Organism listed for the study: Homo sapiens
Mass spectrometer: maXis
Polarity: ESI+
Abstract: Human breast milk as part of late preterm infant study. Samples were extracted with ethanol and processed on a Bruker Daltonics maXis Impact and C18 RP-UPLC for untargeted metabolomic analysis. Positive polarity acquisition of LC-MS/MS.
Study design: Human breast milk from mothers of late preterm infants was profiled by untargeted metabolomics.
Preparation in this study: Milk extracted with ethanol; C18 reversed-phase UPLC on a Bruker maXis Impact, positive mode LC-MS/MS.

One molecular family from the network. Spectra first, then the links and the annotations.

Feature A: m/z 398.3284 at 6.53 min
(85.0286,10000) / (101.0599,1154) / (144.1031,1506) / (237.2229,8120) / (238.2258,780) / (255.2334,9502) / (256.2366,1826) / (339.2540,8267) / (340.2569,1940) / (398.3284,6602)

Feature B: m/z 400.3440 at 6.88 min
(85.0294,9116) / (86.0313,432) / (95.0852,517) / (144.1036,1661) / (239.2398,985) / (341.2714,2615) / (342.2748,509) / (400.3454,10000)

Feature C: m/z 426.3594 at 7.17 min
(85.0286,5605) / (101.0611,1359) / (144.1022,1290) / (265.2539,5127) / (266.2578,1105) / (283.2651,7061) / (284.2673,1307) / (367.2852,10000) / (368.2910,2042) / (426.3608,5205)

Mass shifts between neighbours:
A to C: +28.0311, +C2H4
B to C: +26.0154, +C2H2

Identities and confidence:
C: Fragments: 367.2852 C22H39O4+, 283.2651 C18H35O2+, 265.2539 C18H33O+, 85.0286 C4H5O2+. acylcarnitine; CAR 18:1; C25H47NO4; [M+H]+.
A: Fragments are those of a acylcarnitine. Mass fits CAR 16:1, C23H43NO4, as [M+H]+.
B: Level 3: CAR 16:0 | C23H45NO4 | [M+H]+.
